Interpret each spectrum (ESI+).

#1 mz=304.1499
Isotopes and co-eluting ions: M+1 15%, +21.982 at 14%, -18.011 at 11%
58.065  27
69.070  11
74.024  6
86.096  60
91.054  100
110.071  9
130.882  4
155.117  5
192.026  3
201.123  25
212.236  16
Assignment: Ion C12H22N3O6+, likely [M+H]+ of C12H21N3O6; structure open. Estimated probability 0.96. tR 9.5 min. Collision energy 50.
Peak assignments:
- 201.123 = C9H17N2O3+
- 155.117 = C8H15N2O+
- 110.071 = C5H8N3+
- 91.054 = C7H7+
- 86.096 = C5H12N+
- 74.024 = C2H4NO2+
- 69.070 = C5H9+
- 58.065 = C3H8N+

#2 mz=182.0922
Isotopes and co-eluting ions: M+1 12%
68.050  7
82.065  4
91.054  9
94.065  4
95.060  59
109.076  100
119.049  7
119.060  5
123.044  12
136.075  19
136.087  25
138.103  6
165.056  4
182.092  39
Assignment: Ion C8H12N3O2+, likely [M+H]+ of C8H11N3O2; structure open. Class: Carboxylic acids and derivatives. Estimated probability 1.00. tR 9.5 min. Collision energy 50.
Structure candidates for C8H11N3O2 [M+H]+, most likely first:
- CC1NC(C(=O)O)Cc2[nH]cnc21: 36%
- CC1(C(=O)O)Cc2nc[nH]c2CN1: 10%
- CC1(C(=O)O)NCCc2[nH]cnc21: 4%
- Cn1cnc2c1CC(C(=O)O)NC2: 3%
- none of these: 47%
Peak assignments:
- 182.092 = C8H12N3O2+ (precursor)
- 138.103 = C7H12N3+ loss of CO2
- 136.087 = C7H10N3+ loss of CH2O2
- 123.044 = C7H7O2+ loss of CH5N3
- 119.060 = C7H7N2+ loss of CH5NO2
- 109.076 = C6H9N2+ loss of C2H3NO2
- 95.060 = C5H7N2+ loss of C3H5NO2
- 91.054 = C7H7+ loss of CH5N3O2
- 82.065 = C5H8N+
- 68.050 = C4H6N+

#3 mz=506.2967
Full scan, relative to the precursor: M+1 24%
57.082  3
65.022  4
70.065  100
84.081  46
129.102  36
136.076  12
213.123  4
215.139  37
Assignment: Ion formula C25H40N5O6+; adduct and structure open. Class: Polypeptides. Estimated probability 0.98. tR 9.5 min. Collision energy 50.
Peak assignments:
- 215.139 = C10H19N2O3+
- 213.123 = C10H17N2O3+
- 136.076 = C8H10NO+
- 129.102 = C6H13N2O+
- 84.081 = C5H10N+
- 70.065 = C4H8N+

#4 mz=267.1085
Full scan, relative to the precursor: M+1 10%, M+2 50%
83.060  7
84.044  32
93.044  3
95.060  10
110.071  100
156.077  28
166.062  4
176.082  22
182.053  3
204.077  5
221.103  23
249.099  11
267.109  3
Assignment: Ion formula C11H15N4O4+; adduct and structure open. Estimated probability 1.00. tR 9.5 min. Collision energy 50.
Peak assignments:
- 267.109 = C11H15N4O4+ (precursor)
- 249.099 = C11H13N4O3+ loss of H2O
- 221.103 = C10H13N4O2+ loss of CH2O2
- 204.077 = C10H10N3O2+ loss of CH5NO2
- 176.082 = C9H10N3O+ loss of C2H5NO3
- 166.062 = C7H8N3O2+
- 156.077 = C6H10N3O2+
- 110.071 = C5H8N3+
- 95.060 = C5H7N2+
- 84.044 = C4H6NO+
- 83.060 = C4H7N2+

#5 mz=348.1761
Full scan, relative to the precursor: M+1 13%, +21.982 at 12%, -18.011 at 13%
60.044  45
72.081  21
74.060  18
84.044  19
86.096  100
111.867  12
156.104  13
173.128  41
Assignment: Ion C14H26N3O7+, likely [M+H]+ of C14H25N3O7; structure open. Class: Polypeptides. Estimated probability 0.96. tR 9.5 min. Collision energy 50.
Structure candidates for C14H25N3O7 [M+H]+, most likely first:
- Ile-Ser-Glu, CCC(C)C(N)C(=O)NC(CO)C(=O)NC(CCC(=O)O)C(=O)O: 45%
- Ile-Glu-Ser, CCC(C)C(N)C(=O)NC(CCC(=O)O)C(=O)NC(CO)C(=O)O: 4%
- none of these: 51%
Peak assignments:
- 173.128 = C8H17N2O2+
- 86.096 = C5H12N+
- 84.044 = C4H6NO+
- 74.060 = C3H8NO+
- 72.081 = C4H10N+
- 60.044 = C2H6NO+

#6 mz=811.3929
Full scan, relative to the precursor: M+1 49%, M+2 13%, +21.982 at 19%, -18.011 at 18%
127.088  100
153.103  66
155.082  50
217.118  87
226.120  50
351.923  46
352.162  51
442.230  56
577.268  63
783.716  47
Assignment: No annotation. tR 9.5 min. Collision energy 50.

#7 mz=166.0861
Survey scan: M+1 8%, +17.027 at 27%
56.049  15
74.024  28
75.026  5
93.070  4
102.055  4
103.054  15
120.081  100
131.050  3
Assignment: Ion formula C9H12NO2+; adduct and structure open. Estimated probability 1.00. tR 9.5 min. Collision energy 50.
Peak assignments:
- 120.081 = C8H10N+ loss of CH2O2
- 103.054 = C8H7+ loss of CH5NO2
- 102.055 = C4H8NO2+ loss of C5H4
- 74.024 = C2H4NO2+ loss of C7H8
- 56.049 = C3H6N+

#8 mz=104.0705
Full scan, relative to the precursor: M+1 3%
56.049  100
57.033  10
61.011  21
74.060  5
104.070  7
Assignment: Ion formula C4H10NO2+; adduct and structure open. Estimated probability 1.00. tR 9.5 min. Collision energy 50.
Peak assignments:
- 104.070 = C4H10NO2+ (precursor)
- 74.060 = C3H8NO+ loss of CH2O
- 57.033 = C3H5O+ loss of CH5NO
- 56.049 = C3H6N+ loss of CH4O2

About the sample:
Species: Escherichia coli
Mass spectrometer: Thermo Orbitrap Exploris 240
Material: culture supernatant
Strain: clinical isolate
Time: 2 h
Dose: 4x MIC
This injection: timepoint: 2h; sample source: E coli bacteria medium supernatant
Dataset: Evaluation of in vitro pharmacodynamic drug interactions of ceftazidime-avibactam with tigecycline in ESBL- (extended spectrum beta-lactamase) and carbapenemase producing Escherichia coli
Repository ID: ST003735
